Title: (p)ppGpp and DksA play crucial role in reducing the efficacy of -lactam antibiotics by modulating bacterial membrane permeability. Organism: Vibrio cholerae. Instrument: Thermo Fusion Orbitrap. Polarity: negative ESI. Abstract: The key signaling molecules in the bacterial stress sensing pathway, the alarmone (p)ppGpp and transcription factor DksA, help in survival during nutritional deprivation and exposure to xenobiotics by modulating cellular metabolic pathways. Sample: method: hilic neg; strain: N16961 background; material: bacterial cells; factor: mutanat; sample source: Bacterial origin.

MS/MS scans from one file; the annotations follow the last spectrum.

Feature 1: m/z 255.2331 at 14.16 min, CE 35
[255.2327,70] (C16H31O2- precursor)
[245.8315,3]
[162.1003,3]
[156.9899,8]
[59.0135,100] (C2H3O2-)
[54.9258,3]
Feature 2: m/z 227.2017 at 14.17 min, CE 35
[227.2013,21] (C14H27O2- precursor)
[195.9245,6]
[166.9833,23]
[162.8022,4]
[148.9727,8]
[145.0148,4]
[113.1377,5]
[104.1258,5]
[59.0135,100] (C2H3O2-)
Feature 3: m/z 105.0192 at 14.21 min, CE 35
[59.0135,100] (C2H3O2- (loss of CH2O2))
Feature 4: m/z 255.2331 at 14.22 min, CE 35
[255.2326,61] (C16H31O2- precursor)
[156.9903,4]
[59.0135,100] (C2H3O2-)
Feature 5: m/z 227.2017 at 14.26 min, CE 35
[227.2017,22] (C14H27O2- precursor)
[222.2012,5]
[166.9829,26]
[157.0407,5]
[95.0936,5]
[85.9230,4]
[75.9560,5]
[59.0135,100] (C2H3O2-)
Feature 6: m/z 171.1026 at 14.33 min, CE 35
[171.1019,100] (C9H15O3- precursor)
[169.1357,54]
[62.0362,50]
[59.0134,59] (C2H3O2-)
Feature 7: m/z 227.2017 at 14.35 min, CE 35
[227.2014,29] (C14H27O2- precursor)
[166.9830,18]
[148.9726,12]
[114.0658,4]
[59.0135,100] (C2H3O2-)
Feature 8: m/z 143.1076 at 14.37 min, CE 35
[143.1075,29] (C8H15O2- precursor)
[111.0900,3]
[96.9414,4]
[80.9164,7]
[59.0135,100] (C2H3O2- (loss of C6H12))
Feature 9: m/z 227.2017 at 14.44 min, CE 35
[227.2015,23] (C14H27O2- precursor)
[196.2160,5]
[166.9833,20]
[155.8100,5]
[155.1808,5] (C11H23- (loss of C3H4O2))
[148.9726,11]
[71.9821,4]
[60.0169,5]
[59.0135,100] (C2H3O2-)
Feature 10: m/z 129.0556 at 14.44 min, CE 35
[93.9484,84]
[59.0133,100] (C2H3O2- (loss of C4H6O))
[57.9528,80]
[57.0341,90] (C3H5O- (loss of C3H4O2))
Feature 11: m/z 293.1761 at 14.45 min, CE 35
[236.1051,99] (C13H16O4-•)
[224.0217,27]
[221.1545,100] (C14H21O2- (loss of C3H4O2))
[220.1463,57] (C14H20O2-•)
[150.0073,27]
[137.0748,26]
[96.9691,47]
[69.9348,23]
Feature 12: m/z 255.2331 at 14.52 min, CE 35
[255.2325,57] (C16H31O2- precursor)
[156.9902,4]
[60.0169,3]
[59.0135,100] (C2H3O2-)

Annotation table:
1 (255.2331): Composition C16H31O2-; not identified further. Confidence 1.00.
Chance of each structure for C16H32O2 [M-H]-: Tetradecyl acetate, CCCCCCCCCCCCCCOC(C)=O, p=14%; tetradecan-2-yl acetate, CCCCCCCCCCCCC(C)OC(C)=O, p=4%; tetradecan-5-yl acetate, CCCCCCCCCC(CCCC)OC(C)=O, p=3%; other, p=79%
2 (227.2017): C14H27O2-; most likely C14H28O2 as [M-H]-. No structure assigned. Likely class: Fatty Acyls. Confidence 0.93.
Chance of each structure for C14H28O2 [M-H]-: Dodecyl acetate, CCCCCCCCCCCCOC(C)=O, p=11%; Myristic acid, CCCCCCCCCCCCCC(=O)O, p=10%; other, p=79%
3 (105.0192): Composition C3H5O4-; not identified further.
4 (255.2331): C16H31O2-; most likely C16H32O2 as [M-H]-. No structure assigned.
Chance of each structure for C16H32O2 [M-H]-: Palmitic acid, CCCCCCCCCCCCCCCC(=O)O, p=30%; Tetradecyl acetate, CCCCCCCCCCCCCCOC(C)=O, p=7%; other, p=63%
5 (227.2017): C14H27O2-; most likely C14H28O2 as [M-H]-. No structure assigned. Confidence 0.95.
Chance of each structure for C14H28O2 [M-H]-: Dodecyl acetate, CCCCCCCCCCCCOC(C)=O, p=25%; other, p=75%
6 (171.1026): Composition C9H15O3-; not identified further. Confidence 0.96.
7 (227.2017): C14H27O2-; most likely C14H28O2 as [M-H]-. No structure assigned. Likely class: Fatty Acyls.
Chance of each structure for C14H28O2 [M-H]-: Dodecyl acetate, CCCCCCCCCCCCOC(C)=O, p=11%; Myristic acid, CCCCCCCCCCCCCC(=O)O, p=10%; other, p=79%
8 (143.1076): C8H15O2-; most likely C8H16O2 as [M-H]-. No structure assigned. Confidence 0.95.
Chance of each structure for C8H16O2 [M-H]-: Hexyl acetate, CCCCCCOC(C)=O, p=25%; other, p=75%
9 (227.2017): C14H27O2-; most likely C14H28O2 as [M-H]-. No structure assigned. Likely class: Fatty Acyls. Confidence 0.93.
Chance of each structure for C14H28O2 [M-H]-: Dodecyl acetate, CCCCCCCCCCCCOC(C)=O, p=11%; Myristic acid, CCCCCCCCCCCCCC(=O)O, p=10%; other, p=79%
10 (129.0556): Composition C6H9O3-; not identified further.
11 (293.1761): Composition C17H25O4-; not identified further. Confidence 1.00.
12 (255.2331): C16H31O2-; most likely C16H32O2 as [M-H]-. No structure assigned.
Chance of each structure for C16H32O2 [M-H]-: Palmitic acid, CCCCCCCCCCCCCCCC(=O)O, p=30%; Tetradecyl acetate, CCCCCCCCCCCCCCOC(C)=O, p=7%; other, p=63%
